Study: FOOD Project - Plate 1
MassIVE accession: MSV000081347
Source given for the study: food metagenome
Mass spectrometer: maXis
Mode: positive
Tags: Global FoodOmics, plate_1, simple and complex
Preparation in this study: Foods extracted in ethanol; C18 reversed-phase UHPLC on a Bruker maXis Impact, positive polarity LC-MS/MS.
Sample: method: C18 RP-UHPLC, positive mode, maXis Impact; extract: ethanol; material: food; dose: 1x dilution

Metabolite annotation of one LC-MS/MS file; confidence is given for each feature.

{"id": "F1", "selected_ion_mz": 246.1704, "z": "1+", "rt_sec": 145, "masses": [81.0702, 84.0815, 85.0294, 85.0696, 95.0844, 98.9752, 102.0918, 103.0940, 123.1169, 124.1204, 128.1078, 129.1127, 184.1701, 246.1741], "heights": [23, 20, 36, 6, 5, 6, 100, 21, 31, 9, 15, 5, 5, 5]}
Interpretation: The ion is C12H24NO4+.
Annotated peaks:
- 81.0702 C6H9+
- 84.0815 C5H10N+
- 85.0294 C4H5O2+
- 102.0918 C5H12NO+
- 123.1169 C9H15+
- 128.1078 C7H14NO+
- 184.1701 C11H22NO+

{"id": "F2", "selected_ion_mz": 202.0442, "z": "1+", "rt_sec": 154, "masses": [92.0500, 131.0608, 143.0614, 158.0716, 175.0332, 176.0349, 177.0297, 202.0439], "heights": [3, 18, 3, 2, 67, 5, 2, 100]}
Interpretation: Putatively Thiabendazole (C10H7N3S, [M+H]+): c1ccc2[nH]c(-c3cscn3)nc2c1. Compound class: Benzimidazoles.
Annotated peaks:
- 92.0500 C6H6N+
- 131.0608 C8H7N2+
- 143.0614 C9H7N2+
- 158.0716 C9H8N3+
- 175.0332 C9H7N2S+
- 202.0439 C10H8N3S+ (precursor)

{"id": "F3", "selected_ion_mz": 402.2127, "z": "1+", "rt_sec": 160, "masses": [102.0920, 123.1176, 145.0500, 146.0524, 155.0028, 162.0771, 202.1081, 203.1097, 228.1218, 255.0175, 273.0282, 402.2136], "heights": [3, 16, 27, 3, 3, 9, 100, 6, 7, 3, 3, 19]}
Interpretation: Ion C19H32NO8+, likely [M+H]+ of C19H31NO8; structure open. Class: Carboxylic acids and derivatives.
Annotated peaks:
- 123.1176 C9H15+
- 145.0500 C6H9O4+
- 162.0771 C6H12NO4+
- 202.1081 C9H16NO4+
- 402.2136 C19H32NO8+ (precursor)
Ranked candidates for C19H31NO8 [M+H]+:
- CC1(C)CC(OC(=O)CCC(=O)O)CC(C)(C)N1CCOC(=O)CCC(=O)O (in silico), p=0.22
- something else, p=0.78

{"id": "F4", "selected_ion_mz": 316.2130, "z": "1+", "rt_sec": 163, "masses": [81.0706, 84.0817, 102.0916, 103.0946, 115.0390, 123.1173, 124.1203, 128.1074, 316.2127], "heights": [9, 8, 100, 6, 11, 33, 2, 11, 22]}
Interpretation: Ion C16H30NO5+, likely [M+H]+ of C16H29NO5; structure open. Class: Fatty Acyls.
Annotated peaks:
- 81.0706 C6H9+
- 84.0817 C5H10N+
- 102.0916 C5H12NO+
- 115.0390 C5H7O3+
- 123.1173 C9H15+
- 128.1074 C7H14NO+
- 316.2127 C16H30NO5+ (precursor)
Ranked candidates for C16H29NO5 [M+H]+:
- COC(=O)CCC(=O)OCCN1C(C)(C)CC(O)CC1(C)C, p=0.11
- CC1(C)CC(OC(=O)CCCC(=O)O)CC(C)(C)N1CCO (in silico), p=0.03
- COC(=O)CCC(=O)OC1CC(C)(C)N(CCO)C(C)(C)C1 (in silico), p=0.03
- something else, p=0.83

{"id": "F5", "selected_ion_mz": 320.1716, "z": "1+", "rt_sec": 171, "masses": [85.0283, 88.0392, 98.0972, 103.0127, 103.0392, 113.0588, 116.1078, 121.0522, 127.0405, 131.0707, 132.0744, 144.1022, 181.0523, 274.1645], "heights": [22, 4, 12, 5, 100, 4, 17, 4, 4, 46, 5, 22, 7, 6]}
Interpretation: Ion C14H26NO7+, likely [M+H]+ of C14H25NO7; structure open.
Annotated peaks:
- 85.0283 C4H5O2+
- 88.0392 C3H6NO2+
- 98.0972 C6H12N+
- 103.0392 C4H7O3+
- 116.1078 C6H14NO+
- 127.0405 C6H7O3+
- 131.0707 C6H11O3+
- 144.1022 C7H14NO2+
- 274.1645 C13H24NO5+

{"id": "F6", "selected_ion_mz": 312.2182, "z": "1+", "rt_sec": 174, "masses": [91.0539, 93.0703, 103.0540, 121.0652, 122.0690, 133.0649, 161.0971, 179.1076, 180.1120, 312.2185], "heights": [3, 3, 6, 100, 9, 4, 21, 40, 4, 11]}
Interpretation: Ion formula probably C17H30NO4+.
Annotated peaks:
- 103.0540 C8H7+
- 121.0652 C8H9O+
- 133.0649 C9H9O+
- 161.0971 C11H13O+
- 179.1076 C11H15O2+
- 312.2185 C17H30NO4+ (precursor)

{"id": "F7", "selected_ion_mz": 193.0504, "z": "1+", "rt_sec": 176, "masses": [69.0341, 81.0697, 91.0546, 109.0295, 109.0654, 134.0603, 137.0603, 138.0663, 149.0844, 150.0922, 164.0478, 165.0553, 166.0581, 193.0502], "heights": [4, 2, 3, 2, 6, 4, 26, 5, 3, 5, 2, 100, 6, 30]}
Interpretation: The ion is C10H9O4+.
Annotated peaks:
- 69.0341 C4H5O+
- 109.0654 C7H9O+
- 137.0603 C8H9O2+
- 165.0553 C9H9O3+
- 193.0502 C10H9O4+ (precursor)
Ranked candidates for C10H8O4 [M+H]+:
- CC1=C(O)c2occ(C)c2C(=O)C1=O (in silico), p=0.10
- something else, p=0.90

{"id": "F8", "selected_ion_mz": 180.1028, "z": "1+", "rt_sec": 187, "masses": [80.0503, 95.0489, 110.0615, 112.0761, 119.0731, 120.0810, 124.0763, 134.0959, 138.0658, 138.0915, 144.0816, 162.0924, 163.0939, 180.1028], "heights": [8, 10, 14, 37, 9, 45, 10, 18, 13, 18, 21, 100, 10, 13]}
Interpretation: Ion C10H14NO2+, likely [M+H]+ of C10H13NO2; structure open.
Annotated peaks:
- 80.0503 C5H6N+
- 95.0489 C6H7O+
- 110.0615 C6H8NO+
- 112.0761 C6H10NO+
- 120.0810 C8H10N+
- 124.0763 C7H10NO+
- 134.0959 C9H12N+
- 138.0915 C8H12NO+
- 144.0816 C10H10N+
- 162.0924 C10H12NO+
- 180.1028 C10H14NO2+ (precursor)

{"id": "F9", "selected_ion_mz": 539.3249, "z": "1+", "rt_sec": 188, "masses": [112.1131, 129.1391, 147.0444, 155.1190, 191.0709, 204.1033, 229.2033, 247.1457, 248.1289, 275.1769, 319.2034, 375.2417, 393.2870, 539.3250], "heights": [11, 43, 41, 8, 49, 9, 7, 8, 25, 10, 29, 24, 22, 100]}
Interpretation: Ion C30H43N4O5+, likely [M+H]+ of C30H42N4O5; structure open.
Annotated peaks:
- 112.1131 C7H14N+
- 129.1391 C7H17N2+
- 147.0444 C9H7O2+
- 155.1190 C8H15N2O+
- 191.0709 C11H11O3+
- 204.1033 C12H14NO2+
- 229.2033 C11H25N4O+
- 247.1457 C14H19N2O2+
- 248.1289 C14H18NO3+
- 275.1769 C16H23N2O2+
- 319.2034 C18H27N2O3+
- 393.2870 C21H37N4O3+
- 539.3250 C30H43N4O5+ (precursor)
Ranked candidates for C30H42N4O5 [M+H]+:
- COc1ccc(C=CC(=O)N2CCCCNCCCNC(c3ccc(O)cc3)CC(=O)NCCC2)cc1OC (in silico), p=0.13
- something else, p=0.87

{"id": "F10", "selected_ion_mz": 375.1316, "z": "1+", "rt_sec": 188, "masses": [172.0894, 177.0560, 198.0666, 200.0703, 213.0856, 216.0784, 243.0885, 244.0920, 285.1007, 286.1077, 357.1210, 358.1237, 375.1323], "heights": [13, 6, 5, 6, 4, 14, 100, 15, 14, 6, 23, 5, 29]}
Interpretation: Ion C17H19N4O6+, likely [M+H]+ of C17H18N4O6; structure open. Class: Pteridines and derivatives.
Annotated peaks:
- 177.0560 C10H9O3+
- 198.0666 C11H8N3O+
- 216.0784 C11H10N3O2+
- 243.0885 C12H11N4O2+
- 285.1007 C14H13N4O3+
- 286.1077 C16H16NO4+
- 357.1210 C17H17N4O5+
- 375.1323 C17H19N4O6+ (precursor)
Ranked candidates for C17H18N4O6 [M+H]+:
- Cc1cc2nc3c(=O)[nH]c(=O)nc-3n(CC(O)C(O)C(=O)CO)c2cc1C, p=0.27
- Cc1cc2nc3c(=O)[nH]c(=O)nc-3n(CC3OC(O)C(O)C3O)c2cc1C, p=0.06
- something else, p=0.67

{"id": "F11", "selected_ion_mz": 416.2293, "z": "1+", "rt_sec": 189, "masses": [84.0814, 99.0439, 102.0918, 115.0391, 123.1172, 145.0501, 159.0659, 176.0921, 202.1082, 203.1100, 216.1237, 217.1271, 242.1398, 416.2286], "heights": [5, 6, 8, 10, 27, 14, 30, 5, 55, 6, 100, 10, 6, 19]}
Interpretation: Ion C20H34NO8+, likely [M+H]+ of C20H33NO8; structure open.
Annotated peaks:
- 84.0814 C5H10N+
- 99.0439 C5H7O2+
- 102.0918 C5H12NO+
- 115.0391 C5H7O3+
- 123.1172 C9H15+
- 145.0501 C6H9O4+
- 159.0659 C7H11O4+
- 176.0921 C7H14NO4+
- 202.1082 C9H16NO4+
- 216.1237 C10H18NO4+
- 242.1398 C12H20NO4+
- 416.2286 C20H34NO8+ (precursor)
Ranked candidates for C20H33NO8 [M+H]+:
- COC(=O)CCC(=O)OCCN1C(C)(C)CC(OC(=O)CCC(=O)O)CC1(C)C (in silico), p=0.17
- something else, p=0.83

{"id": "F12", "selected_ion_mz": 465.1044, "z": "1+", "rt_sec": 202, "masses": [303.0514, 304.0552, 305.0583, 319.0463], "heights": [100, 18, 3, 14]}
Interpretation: The ion is C21H21O12+. Class: Flavonoids.
Annotated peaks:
- 303.0514 C15H11O7+
- 319.0463 C15H11O8+

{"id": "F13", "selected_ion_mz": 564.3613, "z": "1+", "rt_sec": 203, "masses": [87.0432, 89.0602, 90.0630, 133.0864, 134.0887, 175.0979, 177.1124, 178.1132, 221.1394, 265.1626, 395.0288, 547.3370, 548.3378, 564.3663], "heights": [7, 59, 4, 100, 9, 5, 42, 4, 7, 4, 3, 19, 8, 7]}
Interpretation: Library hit: dodecaethylene glycol; C24H50O13; [M+NH4]+; O(CCOCCOCCO)CCOCCOCCOCCOCCOCCOCCOCCOCCO. A positional isomer or stereoisomer could give the same spectrum. Class: Organic oxygen compounds / Organooxygen compounds.
Annotated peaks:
- 87.0432 C4H7O2+
- 89.0602 C4H9O2+ from *CCOCCO
- 133.0864 C6H13O3+ from *CCOCCOCCO
- 175.0979 C8H15O4+
- 177.1124 C8H17O4+ from *CCOCCOCCOCCO
- 221.1394 C10H21O5+ from *CCOCCOCCOCCOCCO
- 547.3370 C24H51O13+
- 564.3663 C24H54NO13+ (precursor)

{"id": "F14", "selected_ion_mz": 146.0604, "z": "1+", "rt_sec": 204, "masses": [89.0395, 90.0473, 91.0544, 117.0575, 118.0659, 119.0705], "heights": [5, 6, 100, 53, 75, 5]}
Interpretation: The ion is C9H8NO+.
Annotated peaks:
- 89.0395 C7H5+
- 91.0544 C7H7+
- 118.0659 C8H8N+

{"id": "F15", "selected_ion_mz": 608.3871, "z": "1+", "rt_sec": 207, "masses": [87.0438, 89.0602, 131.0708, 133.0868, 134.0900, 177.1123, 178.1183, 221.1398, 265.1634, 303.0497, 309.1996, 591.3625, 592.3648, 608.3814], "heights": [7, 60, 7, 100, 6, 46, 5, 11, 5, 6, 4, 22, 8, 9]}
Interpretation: Tentative: HO-PEG13-OH (C26H54O14, [M+NH4]+), OCCOCCOCCOCCOCCOCCOCCOCCOCCOCCOCCOCCOCCO, or a close isomer.
Annotated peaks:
- 87.0438 C4H7O2+
- 89.0602 C4H9O2+
- 133.0868 C6H13O3+
- 177.1123 C8H17O4+
- 221.1398 C10H21O5+
- 608.3814 C26H58NO14+ (precursor)

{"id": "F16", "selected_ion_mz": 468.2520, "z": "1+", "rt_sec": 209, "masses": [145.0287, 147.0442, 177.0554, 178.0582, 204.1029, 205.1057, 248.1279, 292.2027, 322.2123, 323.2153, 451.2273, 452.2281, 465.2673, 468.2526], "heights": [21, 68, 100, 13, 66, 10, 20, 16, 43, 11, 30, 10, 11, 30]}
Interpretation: The ion is C26H34N3O5+. Class: Cinnamic acids and derivatives.
Annotated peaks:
- 145.0287 C9H5O2+
- 147.0442 C9H7O2+
- 177.0554 C10H9O3+
- 204.1029 C12H14NO2+
- 248.1279 C14H18NO3+
- 292.2027 C16H26N3O2+
- 322.2123 C17H28N3O3+
- 451.2273 C26H31N2O5+
- 468.2526 C26H34N3O5+ (precursor)

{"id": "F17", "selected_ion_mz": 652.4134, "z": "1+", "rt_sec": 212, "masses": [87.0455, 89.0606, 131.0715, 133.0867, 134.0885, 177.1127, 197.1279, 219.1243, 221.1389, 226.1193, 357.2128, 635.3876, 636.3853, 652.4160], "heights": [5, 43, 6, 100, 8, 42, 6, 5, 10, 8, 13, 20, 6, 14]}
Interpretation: [M+NH4]+ of C28H58O15. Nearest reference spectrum HO-PEG14-OH, C(COCCO)OCCOCCOCCOCCOCCOCCOCCOCCOCCOCCOCCOCCO; the fit is partial, so an isomer is as likely.
Annotated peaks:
- 87.0455 C4H7O2+
- 89.0606 C4H9O2+
- 131.0715 C6H11O3+
- 133.0867 C6H13O3+
- 177.1127 C8H17O4+
- 221.1389 C10H21O5+
- 635.3876 C28H59O15+
- 652.4160 C28H62NO15+ (precursor)

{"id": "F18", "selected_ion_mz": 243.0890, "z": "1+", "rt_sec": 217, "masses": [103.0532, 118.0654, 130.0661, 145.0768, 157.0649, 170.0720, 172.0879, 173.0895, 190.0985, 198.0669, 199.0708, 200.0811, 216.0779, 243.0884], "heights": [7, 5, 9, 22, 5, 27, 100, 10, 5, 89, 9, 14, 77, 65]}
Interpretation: Putatively lumichrome (C12H10N4O2, [M+H]+): O=c1[nH]c(=O)[nH]c2nc3cc(C)c(C)cc3nc12. (Organoheterocyclic compounds / Pteridines and derivatives).
Annotated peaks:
- 118.0654 C8H8N+
- 130.0661 C9H8N+
- 145.0768 C9H9N2+
- 170.0720 C10H8N3+
- 172.0879 C10H10N3+
- 198.0669 C11H8N3O+
- 200.0811 C11H10N3O+
- 216.0779 C11H10N3O2+
- 243.0884 C12H11N4O2+ (precursor)

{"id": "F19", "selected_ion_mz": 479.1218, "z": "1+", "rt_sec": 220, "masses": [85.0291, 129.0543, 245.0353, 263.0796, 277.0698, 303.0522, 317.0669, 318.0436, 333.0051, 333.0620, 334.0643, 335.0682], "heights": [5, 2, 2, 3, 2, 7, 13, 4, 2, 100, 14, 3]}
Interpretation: The ion is C22H23O12+. Class: Flavonoids.
Annotated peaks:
- 85.0291 C4H5O2+
- 303.0522 C15H11O7+
- 317.0669 C16H13O7+
- 333.0620 C16H13O8+

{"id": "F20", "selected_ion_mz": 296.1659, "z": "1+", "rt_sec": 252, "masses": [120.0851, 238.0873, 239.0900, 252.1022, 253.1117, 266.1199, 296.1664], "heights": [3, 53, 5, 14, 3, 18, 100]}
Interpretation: Ion C19H22NO2+, likely [M+H]+ of C19H21NO2; structure open.
Annotated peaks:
- 238.0873 C15H12NO2+
- 252.1022 C16H14NO2+
- 266.1199 C17H16NO2+
- 296.1664 C19H22NO2+ (precursor)

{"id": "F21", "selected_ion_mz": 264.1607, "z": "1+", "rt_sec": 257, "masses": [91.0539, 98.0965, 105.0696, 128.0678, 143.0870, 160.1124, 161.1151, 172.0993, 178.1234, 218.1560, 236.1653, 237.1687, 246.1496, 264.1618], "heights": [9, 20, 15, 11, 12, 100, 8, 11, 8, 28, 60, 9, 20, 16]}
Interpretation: Ion C15H22NO3+, likely [M+H]+ of C15H21NO3; structure open.
Annotated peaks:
- 91.0539 C7H7+
- 98.0965 C6H12N+
- 105.0696 C8H9+
- 143.0870 C11H11+
- 160.1124 C11H14N+
- 178.1234 C11H16NO+
- 218.1560 C14H20NO+
- 236.1653 C14H22NO2+
- 246.1496 C15H20NO2+
- 264.1618 C15H22NO3+ (precursor)
Ranked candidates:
- 3-benzyl-4-(2-hydroxypropyl)-6-methylmorpholin-2-one, CC(O)CN1CC(C)OC(=O)C1Cc1ccccc1 as [M+H]+, p=0.45
- 2-[bis(2-hydroxypropyl)amino]-3-phenylpropanoic acid, CC(O)CN(CC(C)O)C(Cc1ccccc1)C(=O)O as [M+H-H2O]+, p=0.13
- something else, p=0.42

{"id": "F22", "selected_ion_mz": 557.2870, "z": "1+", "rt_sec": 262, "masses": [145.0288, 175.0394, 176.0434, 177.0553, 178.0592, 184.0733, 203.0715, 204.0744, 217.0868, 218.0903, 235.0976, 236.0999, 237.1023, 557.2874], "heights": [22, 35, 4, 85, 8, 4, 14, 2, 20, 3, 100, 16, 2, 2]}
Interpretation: The ion is C30H41N2O8+. Class: Cinnamic acids and derivatives.
Annotated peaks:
- 145.0288 C9H5O2+
- 175.0394 C10H7O3+
- 177.0553 C10H9O3+
- 203.0715 C12H11O3+
- 217.0868 C13H13O3+
- 235.0976 C13H15O4+
- 557.2874 C30H41N2O8+ (precursor)

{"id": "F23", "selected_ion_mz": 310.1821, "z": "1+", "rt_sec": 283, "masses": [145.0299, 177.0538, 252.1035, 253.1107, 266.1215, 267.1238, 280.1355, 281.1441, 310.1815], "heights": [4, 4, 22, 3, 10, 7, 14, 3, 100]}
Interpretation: The ion is C20H24NO2+.
Annotated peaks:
- 145.0299 C9H5O2+
- 252.1035 C16H14NO2+
- 280.1355 C18H18NO2+
- 310.1815 C20H24NO2+ (precursor)

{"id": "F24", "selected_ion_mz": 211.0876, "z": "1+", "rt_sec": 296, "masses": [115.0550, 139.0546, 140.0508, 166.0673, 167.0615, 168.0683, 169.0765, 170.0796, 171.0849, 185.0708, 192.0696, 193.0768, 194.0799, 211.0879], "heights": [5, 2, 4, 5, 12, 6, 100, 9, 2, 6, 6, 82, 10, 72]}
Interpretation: [M+H]+ of 1-acetyl beta carboline (C13H10N2O); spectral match. CC(=O)c1nccc2c1[nH]c1ccccc12 Isomers are not excluded. Compound class: Harmala alkaloids.
Annotated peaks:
- 167.0615 C11H7N2+
- 169.0765 C11H9N2+
- 185.0708 C11H9N2O+
- 193.0768 C13H9N2+
- 211.0879 C13H11N2O+ (precursor)

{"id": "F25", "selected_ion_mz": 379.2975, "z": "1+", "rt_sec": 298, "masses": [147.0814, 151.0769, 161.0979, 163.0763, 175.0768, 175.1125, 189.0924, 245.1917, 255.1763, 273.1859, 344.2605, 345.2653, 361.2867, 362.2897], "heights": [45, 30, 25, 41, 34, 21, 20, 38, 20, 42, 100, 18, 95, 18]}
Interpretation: Ion C22H39N2O3+, likely [M+H]+ of C22H38N2O3; structure open.
Annotated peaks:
- 147.0814 C10H11O+
- 151.0769 C9H11O2+
- 161.0979 C11H13O+
- 163.0763 C10H11O2+
- 175.0768 C11H11O2+
- 175.1125 C12H15O+
- 189.0924 C12H13O2+
- 245.1917 C17H25O+
- 344.2605 C22H34NO2+
- 361.2867 C22H37N2O2+

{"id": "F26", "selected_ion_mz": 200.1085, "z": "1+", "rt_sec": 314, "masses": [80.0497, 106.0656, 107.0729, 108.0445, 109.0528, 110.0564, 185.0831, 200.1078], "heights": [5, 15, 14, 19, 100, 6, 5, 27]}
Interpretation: Ion C13H14NO+, likely [M+H]+ of C13H13NO; structure open. Class: Benzene and substituted derivatives.
Annotated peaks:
- 80.0497 C5H6N+
- 106.0656 C7H8N+
- 108.0445 C6H6NO+
- 200.1078 C13H14NO+ (precursor)

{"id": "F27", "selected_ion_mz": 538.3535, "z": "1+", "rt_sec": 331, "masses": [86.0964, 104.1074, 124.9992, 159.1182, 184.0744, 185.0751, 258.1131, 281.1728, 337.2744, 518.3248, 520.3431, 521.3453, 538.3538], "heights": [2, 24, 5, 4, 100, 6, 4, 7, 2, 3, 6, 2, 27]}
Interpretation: Ion C26H53NO8P+, likely [M+H]+ of C26H52NO8P; structure open. Class: Glycerophospholipids.
Annotated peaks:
- 104.1074 C5H14NO+
- 124.9992 C2H6O4P+
- 159.1182 C12H15+
- 184.0744 C5H15NO4P+
- 520.3431 C26H51NO7P+
- 538.3538 C26H53NO8P+ (precursor)

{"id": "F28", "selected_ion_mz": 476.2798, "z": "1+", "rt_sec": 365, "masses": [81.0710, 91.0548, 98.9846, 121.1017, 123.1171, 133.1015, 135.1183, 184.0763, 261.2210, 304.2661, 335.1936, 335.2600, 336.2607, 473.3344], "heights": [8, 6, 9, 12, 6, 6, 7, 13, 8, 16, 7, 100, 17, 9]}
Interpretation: The ion is C23H43NO7P+. Class: Glycerophospholipids.
Annotated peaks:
- 81.0710 C6H9+
- 91.0548 C7H7+
- 98.9846 H4O4P+
- 121.1017 C9H13+
- 123.1171 C9H15+
- 133.1015 C10H13+
- 135.1183 C10H15+
- 184.0763 C12H10NO+
- 261.2210 C18H29O+
- 304.2661 C20H34NO+
- 335.2600 C21H35O3+

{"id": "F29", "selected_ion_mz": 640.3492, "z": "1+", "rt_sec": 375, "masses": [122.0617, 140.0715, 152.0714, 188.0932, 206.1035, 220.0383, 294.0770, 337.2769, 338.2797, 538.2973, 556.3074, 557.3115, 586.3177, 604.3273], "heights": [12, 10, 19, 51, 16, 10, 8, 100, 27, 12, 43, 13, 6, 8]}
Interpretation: Ion C29H55NO12P+, likely [M+H]+ of C29H54NO12P; structure open. Class: Glycerophospholipids.
Annotated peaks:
- 122.0617 C7H8NO+
- 140.0715 C7H10NO2+
- 152.0714 C8H10NO2+
- 188.0932 C8H14NO4+
- 206.1035 C8H16NO5+
- 220.0383 C7H11NO5P+
- 337.2769 C21H37O3+
- 556.3074 C28H47NO8P+
- 586.3177 C29H49NO9P+
- 604.3273 C29H51NO10P+
Ranked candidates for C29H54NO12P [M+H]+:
- CCCCCC=CCC=CCCCCCCCC(=O)OCC(O)COP(=O)(O)OCCNCC1(O)OCC(O)C(O)C1O, p=0.44
- CCCCCC=CCC=CCCCCCCCC(=O)OC(CO)COP(=O)(O)OCCNCC1(O)OCC(O)C(O)C1O, p=0.27
- Hexosyl LPE 18:2, CCCCCC=CCC=CCCCCCCCC(=O)OC(CO)COP(=O)(O)OCCNC1OC(CO)C(O)C(O)C1O, p=0.06
- something else, p=0.23

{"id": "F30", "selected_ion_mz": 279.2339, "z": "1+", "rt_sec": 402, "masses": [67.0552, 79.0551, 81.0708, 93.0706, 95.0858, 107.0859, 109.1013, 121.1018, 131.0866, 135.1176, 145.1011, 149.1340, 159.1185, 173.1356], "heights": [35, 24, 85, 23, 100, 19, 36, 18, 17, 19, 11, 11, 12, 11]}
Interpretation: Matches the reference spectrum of FA 18:3: C18H30O2, ion [M+H]+. The chain is known only by its carbons and double bonds. (fatty acid).
Annotated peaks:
- 67.0552 C5H7+
- 79.0551 C6H7+
- 81.0708 C6H9+
- 93.0706 C7H9+
- 95.0858 C7H11+
- 107.0859 C8H11+
- 109.1013 C8H13+
- 121.1018 C9H13+
- 131.0866 C10H11+
- 135.1176 C10H15+
- 145.1011 C11H13+
- 149.1340 C11H17+
